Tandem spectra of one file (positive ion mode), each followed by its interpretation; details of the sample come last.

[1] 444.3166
Very strong, over 70%: 103.0757 [C5H11O2+] | Strong, 30 to 70%: 89.0602 [C4H9O2+] / 131.1067 [C7H15O2+] / 147.1015 [C7H15O3+] | Medium, 10 to 30%: 87.0810 [C5H11O+] / 133.0860 [C6H13O3+] / 175.1328 [C9H19O3+] / 444.3164 [precursor] | Weak, up to 10%: 104.0791 / 117.0913 [C6H13O2+]
Call: Likely formula C20H42O9 ([M+NH4]+, ion C20H46NO9+). Likely class: Organooxygen compounds. (p = 1.00). Retention time: 3.5 min.
Ranked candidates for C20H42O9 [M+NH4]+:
- CCCOCCOCCOCCOCCOCCOCCOCCOCCOC (0.35)
- COCCOCCOCCOCCOCCOCCOCCOCCOC(C)C (0.08)
- other (0.57)

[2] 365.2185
Very strong, over 70%: 155.0702 / 261.1331 [C12H21O6+] | Strong, 30 to 70%: 173.0809 [C8H13O4+] | Medium, 10 to 30%: 89.0602 [C4H9O2+] / 103.0757 [C5H11O2+] / 111.0443 [C6H7O2+] / 217.1070 [C10H17O5+] / 305.1592 [C14H25O7+ loss of C3H8O] | Weak, up to 10%: 156.0735 / 262.1364
Call: Likely formula C17H32O8 ([M+H]+, ion C17H33O8+). (p = 0.98). Retention time: 3.4 min.

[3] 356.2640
Very strong, over 70%: 103.0757 [C5H11O2+] | Strong, 30 to 70%: 89.0602 [C4H9O2+] / 131.1067 [C7H15O2+] / 147.1015 [C7H15O3+] | Medium, 10 to 30%: 87.0810 [C5H11O+] / 133.0860 [C6H13O3+] / 175.1328 [C9H19O3+] / 339.2375 [C16H35O7+ loss of NH3] / 356.2641 [precursor] | Weak, up to 10%: 297.1906 [C13H29O7+ loss of C3H9N]
Call: Likely formula C16H34O7 ([M+NH4]+, ion C16H38NO7+). Likely class: Organooxygen compounds. (p = 1.00). Retention time: 3.3 min.
Ranked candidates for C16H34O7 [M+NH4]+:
- CCCOCCOCCOCCOCCOCCOCCOC (0.26)
- COCCOCCOCCOCCOCCOCCOC(C)C (0.12)
- other (0.62)

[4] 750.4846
Very strong, over 70%: 103.0758 [C5H11O2+] | Strong, 30 to 70%: 87.0446 [C4H7O2+] / 89.0602 [C4H9O2+] / 129.0911 [C7H13O2+] / 147.1016 [C7H15O3+] | Medium, 10 to 30%: 85.0654 [C5H9O+] / 117.0912 [C6H13O2+] / 133.0860 [C6H13O3+] / 173.1172 [C9H17O3+] / 750.4839 [precursor]
Call: Likely formula C34H68O16 ([M+NH4]+, ion C34H72NO16+). Likely class: Organooxygen compounds. (p = 0.98). Retention time: 3.8 min.
Ranked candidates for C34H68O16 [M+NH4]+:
- C=CCOCCOCCOCCOCCOCCOCCOCCOCCOCCOCCOCCOCCOCCOCCOCCOC (0.44)
- C=C(C)OCCOCCOCCOCCOCCOCCOCCOCCOCCOCCOCCOCCOCCOCCOCCOC (in silico) (0.03)
- C=COCCCOCCOCCOCCOCCOCCOCCOCCOCCOCCOCCOCCOCCOCCOCCOC (0.03)
- COCCOCCOCCOCCOCCOCCOCCOCCOCCOCCOCCOCCOCCOCCOC1CCCCO1 (in silico) (0.03)
- other (0.47)

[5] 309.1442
Very strong, over 70%: 251.1024 [C12H15N2O4+ loss of C3H6O] | Strong, 30 to 70%: 103.0757 [C5H11O2+] / 147.1015 [C7H15O3+] / 175.0502 [C9H7N2O2+] / 193.0607 [C9H9N2O3+] | Medium, 10 to 30%: 121.0762 [C7H9N2+] / 149.0709 [C8H9N2O+] / 207.1127 [C11H15N2O2+] / 252.1056 | Weak, up to 10%: 189.1022 [C11H13N2O+]
Call: Likely formula C15H20N2O5 ([M+H]+, ion C15H21N2O5+). (p = 0.91). Retention time: 3.5 min.

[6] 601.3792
Very strong, over 70%: 103.0757 [C5H11O2+] | Strong, 30 to 70%: 87.0446 [C4H7O2+] / 89.0602 [C4H9O2+] | Medium, 10 to 30%: 85.0654 [C5H9O+] / 117.0912 [C6H13O2+] / 129.0911 [C7H13O2+] / 133.0860 [C6H13O3+] / 147.1015 [C7H15O3+] | Weak, up to 10%: 104.0790 / 173.1172 [C9H17O3+]
Call: Composition C28H57O13+; not identified further. (p = 1.00). Retention time: 3.6 min.

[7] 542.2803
Very strong, over 70%: 155.0702 / 173.0809 [C8H13O4+] / 217.1069 [C10H17O5+] | Strong, 30 to 70%: 111.0444 [C6H7O2+] / 291.1436 [C13H23O7+] / 433.2066 [C20H33O10+] | Medium, 10 to 30%: 129.0547 [C6H9O3+] / 185.0808 [C9H13O4+] / 401.1806 / 507.2435 [C23H39O12+ loss of H2O + NH3]
Call: Likely formula C23H40O13 ([M+NH4]+, ion C23H44NO13+). Likely class: Glycerolipids. (p = 1.00). Retention time: 3.2 min.

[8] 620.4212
Very strong, over 70%: 89.0602 [C4H9O2+] / 103.0757 [C5H11O2+] | Strong, 30 to 70%: 131.1067 [C7H15O2+] / 147.1015 [C7H15O3+] | Medium, 10 to 30%: 87.0810 [C5H11O+] / 117.0913 [C6H13O2+] / 133.0860 [C6H13O3+] / 175.1328 [C9H19O3+] / 620.4213 [precursor] | Weak, up to 10%: 177.1120 [C8H17O4+]
Call: Likely formula C28H58O13 ([M+NH4]+, ion C28H62NO13+). Likely class: Organooxygen compounds. (p = 1.00). Retention time: 3.8 min.
Ranked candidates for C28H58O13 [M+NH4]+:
- CCCOCCOCCOCCOCCOCCOCCOCCOCCOCCOCCOCCOCCOC (0.30)
- COCCOCCOCCOCCOCCOCCOCCOCCOCCOCCOCCOCCOC(C)C (0.30)
- other (0.40)

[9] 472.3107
Very strong, over 70%: 89.0602 [C4H9O2+] / 133.0860 [C6H13O3+] | Medium, 10 to 30%: 87.0446 [C4H7O2+] / 177.1121 [C8H17O4+] | Weak, up to 10%: 103.0757 [C5H11O2+] / 131.0704 [C6H11O3+] / 134.0894 / 175.0967 [C8H15O4+] / 455.2852 [C21H43O10+ loss of NH3] / 472.3119 [precursor]
Call: Likely formula C21H42O10 ([M+NH4]+, ion C21H46NO10+). Likely class: Organooxygen compounds. (p = 0.92). Retention time: 3.3 min.
Ranked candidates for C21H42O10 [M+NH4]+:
- C=C(C)OCCOCCOCCOCCOCCOCCOCCOCCOCCO (in silico) (0.08)
- CC1(C)OCCOCCOCCOCCOCCOCCOCCOCCOCCO1 (in silico) (0.04)
- other (0.88)

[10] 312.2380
Very strong, over 70%: 103.0757 [C5H11O2+] | Strong, 30 to 70%: 89.0602 [C4H9O2+] / 131.1067 [C7H15O2+] / 147.1015 [C7H15O3+] | Medium, 10 to 30%: 87.0810 [C5H11O+] / 133.0860 [C6H13O3+] / 175.1329 / 253.1643 [C11H25O6+ loss of C3H9N] / 295.2113 [C14H31O6+ loss of NH3] / 312.2379 [precursor]
Call: Likely formula C14H30O6 ([M+NH4]+, ion C14H34NO6+). Likely class: Organooxygen compounds. (p = 0.99). Retention time: 3.2 min.
Ranked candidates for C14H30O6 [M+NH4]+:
- CCCOCCOCCOCCOCCOCCOC (0.26)
- COCCOCCOCCOCCOCCOC(C)C (0.06)
- other (0.68)

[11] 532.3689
Very strong, over 70%: 103.0757 [C5H11O2+] | Strong, 30 to 70%: 89.0602 [C4H9O2+] / 131.1067 [C7H15O2+] / 147.1015 [C7H15O3+] | Medium, 10 to 30%: 87.0810 [C5H11O+] / 117.0912 [C6H13O2+] / 133.0859 [C6H13O3+] / 175.1328 [C9H19O3+] / 532.3689 [precursor] | Weak, up to 10%: 104.0790
Call: Likely formula C24H50O11 ([M+NH4]+, ion C24H54NO11+). Likely class: Organooxygen compounds. (p = 1.00). Retention time: 3.7 min.
Ranked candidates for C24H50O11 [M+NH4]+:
- CCCOCCOCCOCCOCCOCCOCCOCCOCCOCCOCCOC (0.30)
- COCCOCCOCCOCCOCCOCCOCCOCCOCCOCCOC(C)C (0.27)
- other (0.43)

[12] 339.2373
Very strong, over 70%: 89.0602 [C4H9O2+] / 103.0757 [C5H11O2+] | Medium, 10 to 30%: 87.0810 [C5H11O+] / 131.1067 [C7H15O2+] / 133.0860 [C6H13O3+] / 147.1015 [C7H15O3+] | Weak, up to 10%: 104.0791 / 117.0913 [C6H13O2+]
Call: Likely formula C16H34O7 ([M+H]+, ion C16H35O7+). Likely class: Organooxygen compounds. (p = 1.00). Retention time: 3.4 min.
Ranked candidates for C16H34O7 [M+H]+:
- CCCOCCOCCOCCOCCOCCOCCOC (0.30)
- COCCOCCOCCOCCOCCOCCOC(C)C (0.11)
- other (0.59)

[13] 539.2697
Very strong, over 70%: 155.0702 | Strong, 30 to 70%: 173.0808 [C8H13O4+] / 217.1069 [C10H17O5+] | Medium, 10 to 30%: 111.0443 [C6H7O2+] / 156.0735 / 261.1331 [C12H21O6+] / 433.2066 [C20H33O10+] | Weak, up to 10%: 83.0497 [C5H7O+] / 218.1103 / 434.2099
Call: Likely formula C24H42O13 ([M+H]+, ion C24H43O13+). Likely class: Carboxylic acids and derivatives. (p = 0.99). Retention time: 3.5 min.
Ranked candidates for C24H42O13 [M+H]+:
- O=C(CCCCC(=O)OCCOCCOC(=O)CCCCC(=O)OCCOCCO)OCCOCCO (in silico) (0.13)
- other (0.87)

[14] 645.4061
Very strong, over 70%: 103.0758 [C5H11O2+] | Strong, 30 to 70%: 87.0446 [C4H7O2+] / 89.0602 [C4H9O2+] | Medium, 10 to 30%: 85.0654 [C5H9O+] / 117.0912 [C6H13O2+] / 129.0911 [C7H13O2+] / 133.0860 [C6H13O3+] / 147.1015 [C7H15O3+] | Weak, up to 10%: 104.0790 / 173.1172 [C9H17O3+]
Call: Composition C30H61O14+; not identified further. Likely class: Organooxygen compounds. (p = 1.00). Retention time: 3.7 min.

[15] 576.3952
Very strong, over 70%: 103.0757 [C5H11O2+] | Strong, 30 to 70%: 89.0602 [C4H9O2+] / 131.1067 [C7H15O2+] / 147.1015 [C7H15O3+] | Medium, 10 to 30%: 87.0810 [C5H11O+] / 117.0912 [C6H13O2+] / 133.0860 [C6H13O3+] / 175.1328 [C9H19O3+] / 576.3951 [precursor] | Weak, up to 10%: 177.1121 [C8H17O4+]
Call: Likely formula C26H54O12 ([M+NH4]+, ion C26H58NO12+). Likely class: Organooxygen compounds. (p = 1.00). Retention time: 3.7 min.
Ranked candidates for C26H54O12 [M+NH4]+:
- COCCOCCOCCOCCOCCOCCOCCOCCOCCOCCOCCOC(C)C (0.07)
- CCCOCCOCCOCCOCCOCCOCCOCCOCCOCCOCCOCCOC (0.07)
- other (0.86)

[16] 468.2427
Very strong, over 70%: 155.0702 / 173.0809 [C8H13O4+] / 217.1069 [C10H17O5+] | Strong, 30 to 70%: 433.2068 [C20H33O10+ loss of H2O + NH3] | Medium, 10 to 30%: 103.0758 [C5H11O2+] / 111.0443 [C6H7O2+] / 129.0547 [C6H9O3+] / 158.1175 [C8H16NO2+] / 218.1102 / 261.1330 [C12H21O6+]
Call: Likely formula C20H34O11 ([M+NH4]+, ion C20H38NO11+). Likely class: Carboxylic acids and derivatives. (p = 0.96). Retention time: 3.6 min.
Ranked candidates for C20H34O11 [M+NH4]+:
- O=C(O)CCCCC(=O)OCCOCCOCCOCCOC(=O)CCCCC(=O)O (0.07)
- O=C(CCCCC(=O)OCCOCCOC(=O)CCCCC(=O)OCCO)OCCO (in silico) (0.05)
- other (0.88)

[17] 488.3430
Very strong, over 70%: 103.0757 [C5H11O2+] | Strong, 30 to 70%: 89.0602 [C4H9O2+] / 131.1067 [C7H15O2+] / 147.1015 [C7H15O3+] | Medium, 10 to 30%: 87.0810 [C5H11O+] / 133.0860 [C6H13O3+] / 175.1329 [C9H19O3+] / 488.3427 [precursor] | Weak, up to 10%: 104.0791 / 117.0912 [C6H13O2+]
Call: Likely formula C22H46O10 ([M+NH4]+, ion C22H50NO10+). Likely class: Organooxygen compounds. (p = 1.00). Retention time: 3.6 min.
Ranked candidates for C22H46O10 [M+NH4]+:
- CCCOCCOCCOCCOCCOCCOCCOCCOCCOCCOC (0.49)
- COCCOCCOCCOCCOCCOCCOCCOCCOCCOC(C)C (0.14)
- other (0.37)

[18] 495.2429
Very strong, over 70%: 155.0702 | Strong, 30 to 70%: 173.0808 [C8H13O4+] / 217.1069 [C10H17O5+] / 261.1330 [C12H21O6+] | Medium, 10 to 30%: 111.0443 [C6H7O2+] / 389.1802 [C18H29O9+] / 477.2329 [C22H37O11+ loss of H2O] | Weak, up to 10%: 156.0735 / 259.0754 [C18H11O2+] / 433.2067 [C20H33O10+ loss of C2H6O2]
Call: Best ion formula, uncertain: C22H39O12+. Another ion of the same compound would help confirm this. (p = 0.70). Retention time: 3.4 min.

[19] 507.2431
Very strong, over 70%: 111.0443 [C6H7O2+] / 155.0702 / 173.0808 [C8H13O4+] | Strong, 30 to 70%: 129.0547 [C6H9O3+] / 217.1069 [C10H17O5+] | Medium, 10 to 30%: 83.0497 [C5H7O+] / 101.0600 [C5H9O2+] / 147.0653 [C6H11O4+] / 229.1068 [C11H17O5+] / 433.2073 [C20H33O10+ loss of C3H6O2]
Call: Level 4: C23H39O12+. Retention time: 3.2 min.

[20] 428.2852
Very strong, over 70%: 89.0602 [C4H9O2+] | Strong, 30 to 70%: 133.0860 [C6H13O3+] | Medium, 10 to 30%: 87.0446 [C4H7O2+] / 177.1120 [C8H17O4+] | Weak, up to 10%: 90.0635 / 131.0703 [C6H11O3+] / 149.0709 / 175.0967 [C8H15O4+] / 371.2273 [C16H35O9+ loss of C3H7N] / 428.2849 [precursor]
Call: Likely formula C19H38O9 ([M+NH4]+, ion C19H42NO9+). (p = 0.93). Retention time: 3.2 min.

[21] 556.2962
Very strong, over 70%: 155.0702 / 217.1070 [C10H17O5+] | Strong, 30 to 70%: 173.0809 [C8H13O4+] / 433.2067 | Medium, 10 to 30%: 111.0444 [C6H7O2+] / 218.1103 / 261.1331 [C12H21O6+] / 434.2100 | Weak, up to 10%: 156.0735 / 289.1117
Call: Likely formula C24H42O13 ([M+NH4]+, ion C24H46NO13+). Likely class: Carboxylic acids and derivatives. (p = 0.98). Retention time: 3.5 min.
Ranked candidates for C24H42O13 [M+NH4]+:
- O=C(CCCCC(=O)OCCOCCOC(=O)CCCCC(=O)OCCOCCO)OCCOCCO (in silico) (0.18)
- other (0.82)

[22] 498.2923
Very strong, over 70%: 155.0702 | Strong, 30 to 70%: 173.0808 [C8H13O4+] / 217.1069 [C10H17O5+] / 261.1330 [C12H21O6+] | Medium, 10 to 30%: 89.0602 [C4H9O2+] / 111.0443 [C6H7O2+] / 133.0860 [C6H13O3+] / 305.1592 [C14H25O7+] / 481.2641 [C22H41O11+ loss of NH3] / 498.2919 [precursor]
Call: Likely formula C22H40O11 ([M+NH4]+, ion C22H44NO11+). Likely class: Carboxylic acids and derivatives. (p = 0.92). Retention time: 3.4 min.

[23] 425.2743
Very strong, over 70%: 103.0757 [C5H11O2+] | Strong, 30 to 70%: 87.0446 [C4H7O2+] | Medium, 10 to 30%: 85.0653 [C5H9O+] / 89.0602 [C4H9O2+] / 129.0911 [C7H13O2+] / 133.0860 [C6H13O3+] / 147.1015 [C7H15O3+] | Weak, up to 10%: 104.0790 / 117.0912 [C6H13O2+] / 173.1171 [C9H17O3+]
Call: Likely formula C20H40O9 ([M+H]+, ion C20H41O9+). Likely class: Organooxygen compounds. (p = 0.93). Retention time: 3.4 min.
Ranked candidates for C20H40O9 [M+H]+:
- C=CCOCCOCCOCCOCCOCCOCCOCCOCCOC (0.47)
- C=C(C)OCCOCCOCCOCCOCCOCCOCCOCCOC (in silico) (0.03)
- other (0.50)

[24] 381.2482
Very strong, over 70%: 103.0757 [C5H11O2+] | Strong, 30 to 70%: 87.0446 [C4H7O2+] | Medium, 10 to 30%: 85.0654 [C5H9O+] / 89.0602 [C4H9O2+] / 129.0911 [C7H13O2+] / 133.0860 [C6H13O3+] / 147.1015 [C7H15O3+] | Weak, up to 10%: 104.0790 / 117.0912 [C6H13O2+]
Call: Likely formula C18H36O8 ([M+H]+, ion C18H37O8+). Likely class: Organooxygen compounds. (p = 0.97). Retention time: 3.3 min.
Ranked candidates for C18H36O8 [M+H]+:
- C=CCOCCOCCOCCOCCOCCOCCOCCOC (0.43)
- C=C(C)OCCOCCOCCOCCOCCOCCOCCOC (in silico) (0.03)
- other (0.54)

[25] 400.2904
Very strong, over 70%: 103.0757 [C5H11O2+] | Strong, 30 to 70%: 89.0602 [C4H9O2+] / 131.1067 [C7H15O2+] / 147.1015 [C7H15O3+] | Medium, 10 to 30%: 87.0810 [C5H11O+] / 133.0860 [C6H13O3+] / 175.1328 [C9H19O3+] / 400.2902 [precursor] | Weak, up to 10%: 117.0912 [C6H13O2+] / 383.2637 [C18H39O8+ loss of NH3]
Call: Likely formula C18H38O8 ([M+NH4]+, ion C18H42NO8+). Likely class: Organooxygen compounds. (p = 1.00). Retention time: 3.4 min.
Ranked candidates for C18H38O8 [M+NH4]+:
- CCCOCCOCCOCCOCCOCCOCCOCCOC (0.30)
- COCCOCCOCCOCCOCCOCCOCCOC(C)C (0.09)
- other (0.61)

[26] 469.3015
Very strong, over 70%: 103.0757 [C5H11O2+] | Strong, 30 to 70%: 87.0446 [C4H7O2+] | Medium, 10 to 30%: 85.0653 [C5H9O+] / 89.0602 [C4H9O2+] / 129.0911 [C7H13O2+] / 133.0860 [C6H13O3+] / 147.1015 [C7H15O3+] | Weak, up to 10%: 117.0912 [C6H13O2+] / 173.0808 [C8H13O4+] / 217.1069 [C10H17O5+]
Call: Composition C22H45O10+; not identified further. Likely class: Organooxygen compounds. (p = 0.99). Retention time: 3.4 min.

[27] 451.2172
Very strong, over 70%: 155.0702 / 173.0808 [C8H13O4+] / 217.1069 [C10H17O5+] | Strong, 30 to 70%: 111.0443 [C6H7O2+] | Medium, 10 to 30%: 218.1103 / 261.1330 [C12H21O6+] / 433.2065 [C20H33O10+ loss of H2O] | Weak, up to 10%: 156.0735 / 174.0842 / 389.1804 [C18H29O9+ loss of C2H6O2]
Call: Likely formula C20H34O11 ([M+H]+, ion C20H35O11+). Likely class: Carboxylic acids and derivatives. (p = 1.00). Retention time: 3.3 min.
Ranked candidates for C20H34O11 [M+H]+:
- O=C(O)CCCCC(=O)OCCOCCOC(=O)CCCCC(=O)OCCOCCO (in silico) (0.08)
- O=C(CCCCC(=O)OCCOCCOC(=O)CCCCC(=O)OCCO)OCCO (in silico) (0.06)
- other (0.86)

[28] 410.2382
Very strong, over 70%: 155.0702 / 173.0808 [C8H13O4+] | Strong, 30 to 70%: 217.1069 [C10H17O5+] / 261.1331 [C12H21O6+] / 393.2116 [C18H33O9+ loss of NH3] | Medium, 10 to 30%: 89.0602 [C4H9O2+] / 111.0443 [C6H7O2+] / 305.1590 [C14H25O7+] / 394.2151 / 410.2373 [precursor]
Call: Best ion formula, uncertain: C18H36NO9+. (p = 0.90). Retention time: 3.3 min.

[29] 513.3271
Very strong, over 70%: 103.0758 [C5H11O2+] | Strong, 30 to 70%: 87.0446 [C4H7O2+] | Medium, 10 to 30%: 85.0654 [C5H9O+] / 89.0602 [C4H9O2+] / 129.0911 [C7H13O2+] / 133.0860 [C6H13O3+] / 147.1015 [C7H15O3+] | Weak, up to 10%: 104.0790 / 117.0913 [C6H13O2+] / 173.1171 [C9H17O3+]
Call: Composition C24H49O11+; not identified further. (p = 0.99). Retention time: 3.5 min.

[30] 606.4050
Very strong, over 70%: 103.0757 [C5H11O2+] | Strong, 30 to 70%: 147.1015 [C7H15O3+] / 219.0763 | Medium, 10 to 30%: 89.0602 [C4H9O2+] / 133.0860 [C6H13O3+] | Weak, up to 10%: 104.0790 / 148.1049 / 177.1121 [C8H17O4+] / 220.0794 / 589.2963
Call: Likely formula C27H56O13 ([M+NH4]+, ion C27H60NO13+). Likely class: Organooxygen compounds. (p = 0.93). Retention time: 3.6 min.
Ranked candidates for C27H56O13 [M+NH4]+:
- CCOCCOCCOCCOCCOCCOCCOCCOCCOCCOCCOCCOCCOC (0.30)
- other (0.70)

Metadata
Organism or sample type: Homo sapiens
Mass spectrometer: Q Exactive
Study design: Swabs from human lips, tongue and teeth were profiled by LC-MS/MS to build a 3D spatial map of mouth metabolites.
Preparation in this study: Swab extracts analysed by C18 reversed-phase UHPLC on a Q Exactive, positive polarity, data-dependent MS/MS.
Material: mouth swab
Method: C18 RP-UHPLC, Q Exactive, positive mode
Study: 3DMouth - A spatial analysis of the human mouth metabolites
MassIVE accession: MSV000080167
